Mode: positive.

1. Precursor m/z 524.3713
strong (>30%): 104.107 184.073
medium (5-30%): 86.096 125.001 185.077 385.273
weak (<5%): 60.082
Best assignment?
LPC 18:0, C26H54NO7P, [M+H]+; lysophosphatidylcholine by its class-specific fragments. Branching and the place of the chain on the backbone are not determined. Observed at 290 s.

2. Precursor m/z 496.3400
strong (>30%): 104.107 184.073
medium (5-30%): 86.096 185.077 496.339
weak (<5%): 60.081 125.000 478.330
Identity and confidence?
Main product ions: 184.073 C5H15NO4P+, 104.107 C5H14NO+. Fragments are those of a lysophosphatidylcholine. Mass fits LPC 16:0, C24H50NO7P, as [M+H]+. Observed at 325 s.

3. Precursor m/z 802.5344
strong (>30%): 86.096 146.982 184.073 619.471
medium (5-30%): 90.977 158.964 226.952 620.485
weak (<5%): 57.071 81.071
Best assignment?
Peaks explained: 146.982 C2H5NaO4P+, 86.096 C5H12N+, 81.071 C6H9+, 57.071 C4H9+. Composition C44H78NNaO8P+; not identified further. Class: Glycerophospholipids. (p = 0.97). Observed at 409 s.

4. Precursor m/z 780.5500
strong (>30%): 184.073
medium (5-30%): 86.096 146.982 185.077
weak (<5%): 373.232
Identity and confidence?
Main product ions: 373.232 C16H38O7P+, 184.073 C5H15NO4P+, 86.096 C5H12N+. C44H79NO8P+; most likely C44H78NO8P as [M+H]+. No structure assigned. Class: Glycerophospholipids. (p = 0.96). Observed at 409 s.

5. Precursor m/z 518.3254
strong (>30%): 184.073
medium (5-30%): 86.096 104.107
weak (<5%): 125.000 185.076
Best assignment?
Fragment formulas: 184.073 C5H15NO4P+, 125.000 C2H6O4P+, 104.107 C5H14NO+, 86.096 C5H12N+. lysophosphatidylcholine; LPC 18:3; C26H48NO7P; [M+H]+. Observed at 290 s.

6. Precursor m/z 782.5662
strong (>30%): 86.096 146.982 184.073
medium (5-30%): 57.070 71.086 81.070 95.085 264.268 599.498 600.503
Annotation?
Peaks explained: 146.982 C2H5NaO4P+, 86.096 C5H12N+. Best ion formula, uncertain: C42H82NNaO8P+. Class: Glycerophospholipids. (p = 0.64). Observed at 354 s.

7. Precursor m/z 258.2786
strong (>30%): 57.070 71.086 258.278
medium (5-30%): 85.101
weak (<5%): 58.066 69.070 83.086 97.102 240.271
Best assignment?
Composition C16H36NO+; not identified further. (p = 1.00). Observed at 305 s.

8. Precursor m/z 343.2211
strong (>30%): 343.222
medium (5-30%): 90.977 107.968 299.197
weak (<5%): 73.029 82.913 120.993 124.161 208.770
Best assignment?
Unknown. Observed at 399 s.

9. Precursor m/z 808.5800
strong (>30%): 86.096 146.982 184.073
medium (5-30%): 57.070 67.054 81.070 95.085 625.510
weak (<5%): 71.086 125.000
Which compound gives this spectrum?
Fragment formulas: 146.982 C2H5NaO4P+, 95.085 C7H11+, 86.096 C5H12N+, 81.070 C6H9+. Best ion formula, uncertain: C44H84NNaO8P+. (p = 0.52). Observed at 328 s.

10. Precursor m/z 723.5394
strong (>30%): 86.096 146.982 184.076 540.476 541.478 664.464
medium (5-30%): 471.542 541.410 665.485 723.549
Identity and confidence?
Peaks explained: 184.076 C12H10NO+, 146.982 C2H5NaO4P+, 86.096 C5H12N+. C39H77N2NaO6P+; most likely C39H77N2O6P as [M+Na]+. No structure assigned. Class: Sphingolipids. (p = 0.96). Observed at 349 s.

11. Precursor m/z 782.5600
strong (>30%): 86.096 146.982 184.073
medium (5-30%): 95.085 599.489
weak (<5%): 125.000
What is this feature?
Main product ions: 146.982 C2H5NaO4P+, 95.085 C7H11+, 86.096 C5H12N+. Composition C42H82NNaO8P+; not identified further. Class: Glycerophospholipids. (p = 0.95). Observed at 321 s.

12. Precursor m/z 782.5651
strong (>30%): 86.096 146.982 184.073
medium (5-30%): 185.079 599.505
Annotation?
Composition C42H82NNaO8P+; not identified further. Class: Glycerophospholipids. (p = 0.95). Observed at 407 s.

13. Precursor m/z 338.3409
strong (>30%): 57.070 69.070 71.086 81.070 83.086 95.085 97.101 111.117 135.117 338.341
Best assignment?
Fragment formulas: 97.101 C7H13+, 83.086 C6H11+, 69.070 C5H9+. [M+H]+ of FA 22:1 amide, C22H43NO; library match, given at the level the spectrum supports. (fatty acid amide). Observed at 357 s.

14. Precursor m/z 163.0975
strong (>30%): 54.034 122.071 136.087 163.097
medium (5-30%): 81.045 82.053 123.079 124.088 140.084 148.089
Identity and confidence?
Fragments: 136.087 C7H10N3+, 122.071 C6H8N3+, 54.034 C3H4N+. Composition C8H11N4+; not identified further. (p = 1.00). Observed at 396 s.

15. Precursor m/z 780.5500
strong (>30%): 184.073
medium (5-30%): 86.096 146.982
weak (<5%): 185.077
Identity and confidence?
Assigned ions: 184.073 C5H15NO4P+, 86.096 C5H12N+. C44H79NO8P+; most likely C44H78NO8P as [M+H]+. No structure assigned. Class: Glycerophospholipids. (p = 0.98). Observed at 420 s.

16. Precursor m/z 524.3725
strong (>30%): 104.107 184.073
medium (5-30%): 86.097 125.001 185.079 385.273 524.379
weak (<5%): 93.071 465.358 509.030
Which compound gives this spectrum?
Fragments: 385.273 C18H42O6P+, 184.073 C5H15NO4P+, 104.107 C5H14NO+, 86.097 C5H12N+. lysophosphatidylcholine; LPC 18:0; C26H54NO7P; [M+H]+. The spectrum gives chain length, not branching or attachment site. Observed at 279 s.

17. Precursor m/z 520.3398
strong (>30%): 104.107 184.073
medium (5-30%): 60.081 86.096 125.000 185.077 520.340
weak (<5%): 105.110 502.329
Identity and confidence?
Assigned ions: 184.073 C5H15NO4P+, 125.000 C2H6O4P+, 104.107 C5H14NO+, 86.096 C5H12N+. [M+H]+ of LPC 18:2, C26H50NO7P (rule-based lipid annotation). Observed at 301 s.

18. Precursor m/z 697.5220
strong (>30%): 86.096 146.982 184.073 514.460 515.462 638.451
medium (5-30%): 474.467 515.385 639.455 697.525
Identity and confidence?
Assigned ions: 638.451 C34H66NNaO6P+, 146.982 C2H5NaO4P+, 86.096 C5H12N+. Lipid SM 32:1;O2 (C37H75N2O6P, [M+Na]+); chains and positions are not fixed. (p = 0.97). Observed at 340 s.

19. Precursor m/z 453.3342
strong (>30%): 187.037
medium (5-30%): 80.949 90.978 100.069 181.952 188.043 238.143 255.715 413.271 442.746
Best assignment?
Composition C28H46NaO3+; not identified further. Another ion of the same compound would help confirm this. (p = 0.93). Observed at 414 s.

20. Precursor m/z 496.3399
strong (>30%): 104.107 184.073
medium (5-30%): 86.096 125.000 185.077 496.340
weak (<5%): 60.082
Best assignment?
Fragments: 184.073 C5H15NO4P+, 125.000 C2H6O4P+, 104.107 C5H14NO+, 86.096 C5H12N+. Lipid: LPC 16:0 (C24H50NO7P, [M+H]+). Observed at 289 s.

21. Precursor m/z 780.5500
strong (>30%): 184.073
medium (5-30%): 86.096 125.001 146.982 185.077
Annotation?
C44H79NO8P+; most likely C44H78NO8P as [M+H]+. No structure assigned. Class: Glycerophospholipids. (p = 0.97). Observed at 396 s.

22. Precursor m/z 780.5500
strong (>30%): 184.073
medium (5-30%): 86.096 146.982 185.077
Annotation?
Main product ions: 184.073 C5H15NO4P+, 86.096 C5H12N+. C44H79NO8P+; most likely C44H78NO8P as [M+H]+. No structure assigned. Class: Glycerophospholipids. (p = 0.98). Observed at 441 s.

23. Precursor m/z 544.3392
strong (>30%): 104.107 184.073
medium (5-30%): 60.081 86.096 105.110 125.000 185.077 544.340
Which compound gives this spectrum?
Main product ions: 184.073 C5H15NO4P+, 125.000 C2H6O4P+, 104.107 C5H14NO+, 86.096 C5H12N+, 60.081 C3H10N+. Fragments are those of a lysophosphatidylcholine. Mass fits LPC 20:4, C28H50NO7P, as [M+H]+. Observed at 303 s.

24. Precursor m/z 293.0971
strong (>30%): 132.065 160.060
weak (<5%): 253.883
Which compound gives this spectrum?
Assigned ions: 160.060 C6H10NO4+, 132.065 C5H10NO3+. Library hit: EDTA; C10H16N2O8; [M+H]+; O=C(O)CN(CCN(CC(=O)O)CC(=O)O)CC(=O)O. Compound class: Organic acids and derivatives > Carboxylic acids and derivatives. Observed at 507 s.

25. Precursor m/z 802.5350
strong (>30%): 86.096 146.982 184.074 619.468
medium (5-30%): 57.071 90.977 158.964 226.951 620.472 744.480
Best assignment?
Fragments: 146.982 C2H5NaO4P+, 86.096 C5H12N+, 57.071 C4H9+. Composition C44H78NNaO8P+; not identified further. Class: Glycerophospholipids. (p = 0.97). Observed at 441 s.

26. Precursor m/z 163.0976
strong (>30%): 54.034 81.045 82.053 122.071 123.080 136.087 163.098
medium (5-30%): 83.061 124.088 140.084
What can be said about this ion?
Composition C8H11N4+; not identified further. (p = 1.00). Observed at 458 s.

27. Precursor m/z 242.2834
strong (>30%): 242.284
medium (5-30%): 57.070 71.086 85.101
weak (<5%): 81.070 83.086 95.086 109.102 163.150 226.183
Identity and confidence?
Fragment formulas: 71.086 C5H11+, 57.070 C4H9+. Composition C16H36N+; not identified further. Class: Organonitrogen compounds. (p = 1.00). Observed at 308 s.

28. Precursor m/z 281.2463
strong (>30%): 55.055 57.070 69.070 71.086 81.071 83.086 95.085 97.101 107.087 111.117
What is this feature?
Main product ions: 97.101 C7H13+, 95.085 C7H11+, 83.086 C6H11+, 81.071 C6H9+, 69.070 C5H9+, 57.070 C4H9+. Composition C18H33O2+; not identified further. Class: Fatty Acyls. (p = 1.00). Observed at 364 s.

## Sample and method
Organism: Homo sapiens
MS platform: Q Exactive
Preparation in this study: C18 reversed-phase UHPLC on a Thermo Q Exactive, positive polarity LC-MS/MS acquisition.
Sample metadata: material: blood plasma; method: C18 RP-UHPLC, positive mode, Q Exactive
Data set: ONR HumanStudy
Accession: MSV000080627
